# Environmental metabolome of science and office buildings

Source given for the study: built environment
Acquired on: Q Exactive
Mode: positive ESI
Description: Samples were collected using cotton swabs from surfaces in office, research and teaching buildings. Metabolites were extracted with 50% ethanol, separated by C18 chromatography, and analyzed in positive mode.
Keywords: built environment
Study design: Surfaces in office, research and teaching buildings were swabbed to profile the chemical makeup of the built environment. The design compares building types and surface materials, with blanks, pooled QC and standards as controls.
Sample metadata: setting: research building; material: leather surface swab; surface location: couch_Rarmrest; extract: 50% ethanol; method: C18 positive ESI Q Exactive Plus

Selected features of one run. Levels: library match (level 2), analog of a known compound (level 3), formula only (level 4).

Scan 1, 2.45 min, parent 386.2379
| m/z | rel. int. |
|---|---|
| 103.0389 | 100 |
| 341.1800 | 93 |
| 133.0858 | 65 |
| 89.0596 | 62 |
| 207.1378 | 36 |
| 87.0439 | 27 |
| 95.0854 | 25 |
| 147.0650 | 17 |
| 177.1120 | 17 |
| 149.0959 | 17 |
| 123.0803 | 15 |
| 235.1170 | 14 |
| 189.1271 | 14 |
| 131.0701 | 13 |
Fragment formulas: 341.1800 C14H29O9+, 207.1378 C13H19O2+, 133.0858 C6H13O3+, 103.0389 C4H7O3+, 89.0596 C4H9O2+, 87.0439 C4H7O2+. Ion C16H36NO9+, likely [M+NH4]+ of C16H32O9; structure open. Confidence 0.94.
Candidates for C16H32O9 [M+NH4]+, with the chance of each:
  CCOC(=O)COCCOCCOCCOCCOCCOCCO, p=0.14
  none of these, p=0.86

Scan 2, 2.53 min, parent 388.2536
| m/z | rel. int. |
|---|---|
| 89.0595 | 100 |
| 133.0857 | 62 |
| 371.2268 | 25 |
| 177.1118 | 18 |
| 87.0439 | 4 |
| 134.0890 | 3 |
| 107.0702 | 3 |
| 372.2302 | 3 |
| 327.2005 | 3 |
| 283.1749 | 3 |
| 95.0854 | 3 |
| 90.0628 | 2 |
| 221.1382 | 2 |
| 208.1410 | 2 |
C16H34O9, seen as [M+NH4]+; assigned to Octaethylene glycol, OCCOCCOCCOCCOCCOCCOCCOCCO. Class: Organooxygen compounds. Confidence 0.90.
Candidates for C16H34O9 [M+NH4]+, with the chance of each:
  Octaethylene glycol, OCCOCCOCCOCCOCCOCCOCCOCCO, p=0.90
  none of these, p=0.10

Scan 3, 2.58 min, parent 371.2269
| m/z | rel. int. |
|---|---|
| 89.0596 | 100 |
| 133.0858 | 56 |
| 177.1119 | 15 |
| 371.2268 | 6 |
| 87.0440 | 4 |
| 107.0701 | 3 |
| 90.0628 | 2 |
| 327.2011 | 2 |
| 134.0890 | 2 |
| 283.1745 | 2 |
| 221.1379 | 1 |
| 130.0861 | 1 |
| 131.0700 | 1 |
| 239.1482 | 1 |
Assigned ions: 177.1119 C8H17O4+, 133.0858 C6H13O3+, 89.0596 C4H9O2+, 87.0440 C4H7O2+. C16H34O9, seen as [M+H]+; assigned to Octaethylene glycol, OCCOCCOCCOCCOCCOCCOCCOCCO. Class: Organooxygen compounds. Confidence 0.92.
Candidates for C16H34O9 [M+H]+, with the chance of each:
  Octaethylene glycol, OCCOCCOCCOCCOCCOCCOCCOCCO, p=0.92
  none of these, p=0.08

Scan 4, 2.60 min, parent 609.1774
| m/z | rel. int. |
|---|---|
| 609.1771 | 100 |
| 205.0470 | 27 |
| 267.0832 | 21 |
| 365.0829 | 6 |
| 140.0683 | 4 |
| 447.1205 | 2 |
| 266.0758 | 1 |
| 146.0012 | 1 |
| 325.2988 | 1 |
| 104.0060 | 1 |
Ion C26H34NaO15+, likely [M+Na]+ of C26H34O15; structure open. Class: Tannins. Confidence 0.95.
Candidates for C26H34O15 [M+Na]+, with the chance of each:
  COc1cc(C(=O)OCC2OC(OC(CO)C(O)c3cc(OC)c(O)c(OC)c3)C(O)C(O)C2O)cc(OC)c1O, p=0.22
  COc1cc(C(=O)OCC2OC(Oc3c(OC)cc(C(O)C(O)CO)cc3OC)C(O)C(O)C2O)cc(OC)c1O (in silico), p=0.15
  none of these, p=0.63

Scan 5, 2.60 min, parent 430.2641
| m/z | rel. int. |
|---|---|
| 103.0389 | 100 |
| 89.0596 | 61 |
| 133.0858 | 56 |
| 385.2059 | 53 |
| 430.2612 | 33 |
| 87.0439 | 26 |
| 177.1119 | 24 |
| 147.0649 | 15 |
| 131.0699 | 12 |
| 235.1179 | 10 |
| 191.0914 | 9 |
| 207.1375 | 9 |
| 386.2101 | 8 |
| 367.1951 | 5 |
Assigned ions: 385.2059 C16H33O10+, 133.0858 C6H13O3+, 103.0389 C4H7O3+, 89.0596 C4H9O2+. Ion C18H40NO10+, likely [M+NH4]+ of C18H36O10; structure open. Confidence 0.94.
Candidates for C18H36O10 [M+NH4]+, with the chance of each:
  CCOC(=O)COCCOCCOCCOCCOCCOCCOCCO, p=0.35
  COC(=O)CCOCCOCCOCCOCCOCCOCCOCCO, p=0.13
  none of these, p=0.52

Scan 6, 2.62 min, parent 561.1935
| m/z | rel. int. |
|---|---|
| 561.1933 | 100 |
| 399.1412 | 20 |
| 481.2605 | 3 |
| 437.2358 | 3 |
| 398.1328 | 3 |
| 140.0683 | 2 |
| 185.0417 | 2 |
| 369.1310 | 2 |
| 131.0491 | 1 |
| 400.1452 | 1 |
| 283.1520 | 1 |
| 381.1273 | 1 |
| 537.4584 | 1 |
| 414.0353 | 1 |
Fragment formulas: 399.1412 C20H24NaO7+, 369.1310 C19H22NaO6+, 185.0417 C6H10NaO5+. Ion C26H34NaO12+, likely [M+Na]+ of C26H34O12; structure open. Confidence 0.95.

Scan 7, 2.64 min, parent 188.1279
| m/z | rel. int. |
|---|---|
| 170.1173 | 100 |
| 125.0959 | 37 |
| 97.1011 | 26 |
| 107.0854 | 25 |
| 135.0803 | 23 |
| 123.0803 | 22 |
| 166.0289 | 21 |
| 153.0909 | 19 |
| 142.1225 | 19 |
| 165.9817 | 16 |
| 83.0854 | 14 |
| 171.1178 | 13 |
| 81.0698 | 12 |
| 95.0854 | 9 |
Fragments: 170.1173 C9H16NO2+, 125.0959 C8H13O+, 107.0854 C8H11+, 97.1011 C7H13+. Ion C9H18NO3+, likely [M+H]+ of C9H17NO3; structure open. Class: Fatty Acyls. Confidence 0.93.
Candidates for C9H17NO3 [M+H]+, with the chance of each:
  9-amino-9-oxononanoic acid, NC(=O)CCCCCCCC(=O)O, p=0.52
  8-amino-7-oxononanoic acid, CC(N)C(=O)CCCCCC(=O)O, p=0.07
  8-amino-2-methyl-8-oxooctanoic acid, CC(CCCCCC(N)=O)C(=O)O, p=0.05
  none of these, p=0.36

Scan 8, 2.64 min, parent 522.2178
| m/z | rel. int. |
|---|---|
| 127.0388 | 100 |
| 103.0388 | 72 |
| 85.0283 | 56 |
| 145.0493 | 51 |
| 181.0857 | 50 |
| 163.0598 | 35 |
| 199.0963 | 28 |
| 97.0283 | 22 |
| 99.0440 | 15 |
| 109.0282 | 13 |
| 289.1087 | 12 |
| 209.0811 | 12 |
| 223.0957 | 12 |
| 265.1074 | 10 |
Peaks explained: 145.0493 C6H9O4+, 127.0388 C6H7O3+, 103.0388 C4H7O3+, 85.0283 C4H5O2+. Ion C22H36NO13+, likely [M+NH4]+ of C22H32O13; structure open. Confidence 0.99.

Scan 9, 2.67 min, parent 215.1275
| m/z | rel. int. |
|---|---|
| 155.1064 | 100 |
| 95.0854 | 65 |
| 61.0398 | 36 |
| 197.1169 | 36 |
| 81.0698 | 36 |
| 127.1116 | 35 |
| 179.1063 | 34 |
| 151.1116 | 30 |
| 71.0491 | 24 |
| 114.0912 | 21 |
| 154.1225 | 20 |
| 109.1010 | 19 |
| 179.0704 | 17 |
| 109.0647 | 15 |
Fragments: 155.1064 C9H15O2+, 95.0854 C7H11+. Ion C11H19O4+, likely [M+H]+ of C11H18O4; structure open. Confidence 0.92.

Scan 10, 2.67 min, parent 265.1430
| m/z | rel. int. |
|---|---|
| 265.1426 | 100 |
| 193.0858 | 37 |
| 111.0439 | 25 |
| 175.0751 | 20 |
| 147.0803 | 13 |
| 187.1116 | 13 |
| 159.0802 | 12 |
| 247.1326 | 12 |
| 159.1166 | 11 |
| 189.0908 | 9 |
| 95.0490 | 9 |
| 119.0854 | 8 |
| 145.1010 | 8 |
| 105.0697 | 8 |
Peaks explained: 193.0858 C11H13O3+, 187.1116 C13H15O+, 175.0751 C11H11O2+, 159.0802 C11H11O+, 147.0803 C10H11O+, 111.0439 C6H7O2+. The ion is C15H21O4+. Confidence 1.00.

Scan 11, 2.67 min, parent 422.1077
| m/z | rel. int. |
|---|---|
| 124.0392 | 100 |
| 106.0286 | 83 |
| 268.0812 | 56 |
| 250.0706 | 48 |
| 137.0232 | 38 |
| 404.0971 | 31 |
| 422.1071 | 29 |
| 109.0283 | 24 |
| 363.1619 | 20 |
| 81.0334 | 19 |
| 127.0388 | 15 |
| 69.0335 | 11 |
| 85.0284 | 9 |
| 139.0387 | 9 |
Peaks explained: 404.0971 C19H18NO9+, 268.0812 C12H14NO6+, 250.0706 C12H12NO5+, 137.0232 C7H5O3+, 124.0392 C6H6NO2+, 106.0286 C6H4NO+. The ion is C19H20NO10+. Confidence 1.00.

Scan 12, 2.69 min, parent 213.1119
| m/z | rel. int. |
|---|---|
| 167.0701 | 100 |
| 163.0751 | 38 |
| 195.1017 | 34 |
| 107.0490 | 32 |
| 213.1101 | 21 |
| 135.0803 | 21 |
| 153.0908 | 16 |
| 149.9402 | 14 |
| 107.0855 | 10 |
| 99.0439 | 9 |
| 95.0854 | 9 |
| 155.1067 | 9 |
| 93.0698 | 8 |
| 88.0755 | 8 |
Assigned ions: 195.1017 C11H15O3+, 167.0701 C9H11O3+, 163.0751 C10H11O2+, 153.0908 C9H13O2+, 135.0803 C9H11O+, 107.0490 C7H7O+. The ion is C11H17O4+. Class: Phenols. Confidence 1.00.

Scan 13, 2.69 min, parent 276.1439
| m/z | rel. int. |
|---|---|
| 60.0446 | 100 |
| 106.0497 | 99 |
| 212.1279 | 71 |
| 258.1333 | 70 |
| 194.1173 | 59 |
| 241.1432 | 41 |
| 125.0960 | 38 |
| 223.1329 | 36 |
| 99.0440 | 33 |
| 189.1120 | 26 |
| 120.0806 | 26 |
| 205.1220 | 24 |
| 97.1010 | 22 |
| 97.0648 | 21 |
Peaks explained: 258.1333 C12H20NO5+, 212.1279 C11H18NO3+, 106.0497 C3H8NO3+, 60.0446 C2H6NO+. Ion C12H22NO6+, likely [M+H]+ of C12H21NO6; structure open. Confidence 0.97.
Candidates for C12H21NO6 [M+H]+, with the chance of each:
  O=C(O)CCCCCCCC(=O)NC(CO)C(=O)O (in silico), p=0.19
  none of these, p=0.81

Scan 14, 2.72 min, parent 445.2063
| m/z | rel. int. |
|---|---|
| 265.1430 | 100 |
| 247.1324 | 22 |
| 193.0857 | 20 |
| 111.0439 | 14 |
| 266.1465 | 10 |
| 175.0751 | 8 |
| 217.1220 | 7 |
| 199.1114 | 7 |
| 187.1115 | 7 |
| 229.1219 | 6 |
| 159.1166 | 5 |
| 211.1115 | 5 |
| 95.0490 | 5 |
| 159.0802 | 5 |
Neutral losses: C6H12O6 (a hexose) to 265.1430. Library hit: C1(O)C(CO)OC(OC2CC3(C)COC(C)(C2)C3(O)C=CC(C)=CC(=O)O)C(O)C1O; C21H32O10; [M+H]+. Regioisomers cannot be ruled out by MS2.

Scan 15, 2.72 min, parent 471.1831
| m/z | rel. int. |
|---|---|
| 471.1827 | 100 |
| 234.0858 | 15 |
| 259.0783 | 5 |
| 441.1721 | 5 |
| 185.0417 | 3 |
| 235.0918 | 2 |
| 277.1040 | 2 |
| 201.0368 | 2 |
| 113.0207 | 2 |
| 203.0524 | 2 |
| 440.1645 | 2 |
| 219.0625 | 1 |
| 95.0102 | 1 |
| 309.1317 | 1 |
Fragment formulas: 441.1721 C19H30NaO10+, 277.1040 C13H18NaO5+, 259.0783 C9H16NaO7+, 201.0368 C6H10NaO6+, 185.0417 C6H10NaO5+, 113.0207 C3H6NaO3+. Ion C20H32NaO11+, likely [M+Na]+ of C20H32O11; structure open. Confidence 1.00.
Candidates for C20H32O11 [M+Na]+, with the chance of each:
  COc1cc(CCCO)cc(OC)c1OC(CO)COC1OC(CO)C(O)C(O)C1O (in silico), p=0.19
  COc1cc(OC(CO)COC2OC(CO)C(O)C(O)C2O)c(OC)cc1CCCO, p=0.13
  none of these, p=0.68

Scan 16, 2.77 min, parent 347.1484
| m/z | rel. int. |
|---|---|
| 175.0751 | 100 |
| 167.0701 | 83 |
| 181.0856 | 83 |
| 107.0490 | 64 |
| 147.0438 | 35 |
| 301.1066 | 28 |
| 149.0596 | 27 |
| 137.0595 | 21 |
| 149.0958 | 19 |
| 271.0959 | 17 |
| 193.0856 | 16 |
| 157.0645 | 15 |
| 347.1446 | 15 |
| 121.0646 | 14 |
The ion is C19H23O6+. Confidence 1.00.

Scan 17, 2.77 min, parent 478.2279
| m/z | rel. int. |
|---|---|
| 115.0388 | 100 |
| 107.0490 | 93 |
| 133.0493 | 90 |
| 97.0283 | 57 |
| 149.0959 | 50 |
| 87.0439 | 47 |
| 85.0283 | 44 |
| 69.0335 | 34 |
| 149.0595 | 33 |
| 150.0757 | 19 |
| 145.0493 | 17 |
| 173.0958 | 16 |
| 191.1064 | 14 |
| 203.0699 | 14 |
Marker ions: 107.0490 hydroxybenzyl. C21H32O11, [M+NH4]+, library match (level 2). SMILES CC(CCc1ccc(O)cc1)OC1OC(COC2OCC(O)(CO)C2O)C(O)C(O)C1O Stereochemistry is not determined.

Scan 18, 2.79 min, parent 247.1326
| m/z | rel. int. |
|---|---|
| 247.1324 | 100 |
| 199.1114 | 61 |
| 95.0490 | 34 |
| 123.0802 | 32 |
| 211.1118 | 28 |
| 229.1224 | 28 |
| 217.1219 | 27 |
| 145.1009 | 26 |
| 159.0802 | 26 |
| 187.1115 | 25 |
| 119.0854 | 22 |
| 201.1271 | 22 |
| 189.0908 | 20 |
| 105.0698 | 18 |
Assigned ions: 229.1224 C15H17O2+, 217.1219 C14H17O2+, 211.1118 C15H15O+, 199.1114 C14H15O+, 123.0802 C8H11O+, 95.0490 C6H7O+. The ion is C15H19O3+. Confidence 1.00.

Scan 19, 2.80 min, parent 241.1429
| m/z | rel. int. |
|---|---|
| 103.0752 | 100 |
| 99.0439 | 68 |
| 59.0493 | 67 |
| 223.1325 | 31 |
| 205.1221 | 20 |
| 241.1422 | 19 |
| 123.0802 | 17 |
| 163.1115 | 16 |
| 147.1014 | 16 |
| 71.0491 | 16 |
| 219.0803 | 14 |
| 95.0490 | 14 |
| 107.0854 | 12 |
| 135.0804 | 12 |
Assigned ions: 223.1325 C13H19O3+, 103.0752 C5H11O2+, 99.0439 C5H7O2+, 59.0493 C3H7O+. Ion C13H21O4+, likely [M+H]+ of C13H20O4; structure open. Confidence 0.93.

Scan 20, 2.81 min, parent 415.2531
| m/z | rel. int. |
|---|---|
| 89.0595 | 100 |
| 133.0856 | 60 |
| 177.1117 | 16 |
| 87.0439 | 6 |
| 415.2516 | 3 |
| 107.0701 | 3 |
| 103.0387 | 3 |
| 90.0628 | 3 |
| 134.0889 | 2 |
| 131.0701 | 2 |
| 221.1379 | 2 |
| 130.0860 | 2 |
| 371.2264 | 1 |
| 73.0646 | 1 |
Level 3: C18H38O10 | [M+H]+ | Nonaethylene glycol or isomer | OCCOCCOCCOCCOCCOCCOCCOCCOCCO. Compound class: Organic oxygen compounds / Organooxygen compounds.

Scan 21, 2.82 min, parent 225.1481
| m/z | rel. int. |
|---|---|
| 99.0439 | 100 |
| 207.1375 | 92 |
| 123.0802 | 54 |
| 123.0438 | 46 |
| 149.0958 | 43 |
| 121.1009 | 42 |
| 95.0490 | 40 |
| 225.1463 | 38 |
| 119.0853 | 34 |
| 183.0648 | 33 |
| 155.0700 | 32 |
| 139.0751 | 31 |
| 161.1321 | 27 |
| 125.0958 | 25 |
Fragments: 207.1375 C13H19O2+, 149.0958 C10H13O+, 123.0802 C8H11O+, 123.0438 C7H7O2+, 121.1009 C9H13+, 99.0439 C5H7O2+. The ion is C13H21O3+. Confidence 1.00.

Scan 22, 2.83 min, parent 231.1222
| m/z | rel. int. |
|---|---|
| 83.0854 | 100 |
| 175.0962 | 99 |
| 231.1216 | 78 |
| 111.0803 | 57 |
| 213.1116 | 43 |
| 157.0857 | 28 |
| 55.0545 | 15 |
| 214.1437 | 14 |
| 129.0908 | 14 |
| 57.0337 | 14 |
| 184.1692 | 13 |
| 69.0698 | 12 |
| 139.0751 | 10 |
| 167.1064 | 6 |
Fragments: 213.1116 C11H17O4+, 175.0962 C8H15O4+, 111.0803 C7H11O+, 83.0854 C6H11+. Ion C11H19O5+, likely [M+H]+ of C11H18O5; structure open. Confidence 0.88.
Candidates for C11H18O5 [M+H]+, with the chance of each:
  8-(oxiran-2-ylmethoxy)-8-oxooctanoic acid, O=C(O)CCCCCCC(=O)OCC1CO1, p=0.28
  none of these, p=0.72

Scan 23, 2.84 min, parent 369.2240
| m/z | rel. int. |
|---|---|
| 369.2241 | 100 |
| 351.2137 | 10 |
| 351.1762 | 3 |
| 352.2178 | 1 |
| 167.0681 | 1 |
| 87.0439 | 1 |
Fragment formulas: 351.2137 C18H32NaO5+, 167.0681 C7H12NaO3+, 87.0439 C4H7O2+. Ion C18H34NaO6+, likely [M+Na]+ of C18H34O6; structure open. Confidence 0.99.
Candidates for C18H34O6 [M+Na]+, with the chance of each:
  Phloionic acid, O=C(O)CCCCCCCC(O)C(O)CCCCCCCC(=O)O, p=0.14
  13-(2,3-dihydroxycyclopentyl)-6,7-dihydroxytridecanoic acid, O=C(O)CCCCC(O)C(O)CCCCCCC1CCC(O)C1O, p=0.03
  none of these, p=0.83

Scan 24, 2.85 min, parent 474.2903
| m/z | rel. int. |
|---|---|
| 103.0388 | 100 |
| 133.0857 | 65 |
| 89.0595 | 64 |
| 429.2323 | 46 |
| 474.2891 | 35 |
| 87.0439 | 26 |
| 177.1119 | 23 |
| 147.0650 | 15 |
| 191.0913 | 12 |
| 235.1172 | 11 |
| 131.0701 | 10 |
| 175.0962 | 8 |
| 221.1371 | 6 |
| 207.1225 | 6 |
Fragments: 429.2323 C18H37O11+, 133.0857 C6H13O3+, 103.0388 C4H7O3+, 89.0595 C4H9O2+. Ion C20H44NO11+, likely [M+NH4]+ of C20H40O11; structure open. Confidence 0.97.
Candidates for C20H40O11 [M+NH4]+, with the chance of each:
  CCOC(=O)COCCOCCOCCOCCOCCOCCOCCOCCO (in silico), p=0.19
  none of these, p=0.81

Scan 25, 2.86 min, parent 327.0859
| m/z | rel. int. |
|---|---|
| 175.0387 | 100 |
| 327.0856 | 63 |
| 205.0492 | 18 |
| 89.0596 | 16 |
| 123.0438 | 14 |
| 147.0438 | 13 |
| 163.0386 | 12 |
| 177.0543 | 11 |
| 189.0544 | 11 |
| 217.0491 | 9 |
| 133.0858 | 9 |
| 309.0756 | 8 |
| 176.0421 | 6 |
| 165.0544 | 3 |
Assigned ions: 205.0492 C11H9O4+, 175.0387 C10H7O3+. The ion is C18H15O6+. Class: Flavonoids. Confidence 1.00.

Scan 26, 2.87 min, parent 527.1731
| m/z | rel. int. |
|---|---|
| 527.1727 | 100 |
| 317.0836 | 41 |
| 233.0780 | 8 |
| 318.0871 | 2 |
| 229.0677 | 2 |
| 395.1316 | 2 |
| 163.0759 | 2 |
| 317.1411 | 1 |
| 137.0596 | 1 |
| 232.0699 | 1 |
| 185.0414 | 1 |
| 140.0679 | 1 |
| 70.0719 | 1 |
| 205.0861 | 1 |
Fragments: 395.1316 C17H24NaO9+, 317.0836 C11H18NaO9+, 233.0780 C11H14NaO4+, 229.0677 C8H14NaO6+. Ion C22H32NaO13+, likely [M+Na]+ of C22H32O13; structure open. Confidence 0.98.
Candidates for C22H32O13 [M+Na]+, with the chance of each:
  COc1cc(C=CCO)cc(OC)c1OC1OC(COC2OCC(O)(CO)C2O)C(O)C(O)C1O, p=0.18
  none of these, p=0.82

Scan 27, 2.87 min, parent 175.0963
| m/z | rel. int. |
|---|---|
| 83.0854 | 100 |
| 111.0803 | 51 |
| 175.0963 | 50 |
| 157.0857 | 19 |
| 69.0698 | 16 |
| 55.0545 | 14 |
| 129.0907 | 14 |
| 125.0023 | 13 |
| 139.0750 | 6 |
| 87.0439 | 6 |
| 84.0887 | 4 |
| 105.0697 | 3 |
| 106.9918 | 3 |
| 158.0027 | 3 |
Fragment formulas: 157.0857 C8H13O3+, 129.0907 C7H13O2+, 111.0803 C7H11O+, 83.0854 C6H11+, 69.0698 C5H9+, 55.0545 C4H7+. The ion is C8H15O4+. Class: Fatty Acyls. Confidence 1.00.

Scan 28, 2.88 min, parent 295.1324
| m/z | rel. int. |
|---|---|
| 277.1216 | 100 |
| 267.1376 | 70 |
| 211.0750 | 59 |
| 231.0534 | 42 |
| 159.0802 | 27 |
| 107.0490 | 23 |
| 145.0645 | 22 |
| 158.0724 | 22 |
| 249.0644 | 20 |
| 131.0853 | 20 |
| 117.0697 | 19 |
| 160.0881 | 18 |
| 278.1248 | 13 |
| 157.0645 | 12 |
Peaks explained: 277.1216 C19H17O2+, 267.1376 C18H19O2+. The ion is C19H19O3+. Confidence 1.00.

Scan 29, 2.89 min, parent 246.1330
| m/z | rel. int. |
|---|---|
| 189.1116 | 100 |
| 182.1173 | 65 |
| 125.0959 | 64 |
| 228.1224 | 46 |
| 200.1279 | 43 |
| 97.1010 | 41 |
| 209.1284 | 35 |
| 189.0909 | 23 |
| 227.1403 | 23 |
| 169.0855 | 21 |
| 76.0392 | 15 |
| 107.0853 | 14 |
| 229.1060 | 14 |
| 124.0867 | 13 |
Main product ions: 228.1224 C11H18NO4+, 200.1279 C10H18NO3+, 189.1116 C9H17O4+, 182.1173 C10H16NO2+, 125.0959 C8H13O+, 97.1010 C7H13+. The ion is C11H20NO5+. Class: Carboxylic acids and derivatives. Confidence 1.00.

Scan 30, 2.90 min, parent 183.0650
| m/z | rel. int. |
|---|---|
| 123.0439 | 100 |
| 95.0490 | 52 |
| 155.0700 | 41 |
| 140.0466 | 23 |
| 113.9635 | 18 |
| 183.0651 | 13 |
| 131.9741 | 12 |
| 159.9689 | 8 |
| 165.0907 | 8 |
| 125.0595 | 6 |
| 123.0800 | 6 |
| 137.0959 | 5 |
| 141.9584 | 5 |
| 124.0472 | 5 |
Fragments: 155.0700 C8H11O3+, 123.0439 C7H7O2+, 95.0490 C6H7O+. Ion C9H11O4+, likely [M+H]+ of C9H10O4; structure open. Confidence 0.95.
Candidates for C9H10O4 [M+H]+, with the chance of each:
  Syringaldehyde, COc1cc(C=O)cc(OC)c1O, p=0.28
  5-hydroxy-2,4-dimethoxybenzaldehyde, COc1cc(OC)c(C=O)cc1O, p=0.03
  4-hydroxy-2,5-dimethoxybenzaldehyde, COc1cc(C=O)c(OC)cc1O, p=0.03
  none of these, p=0.66
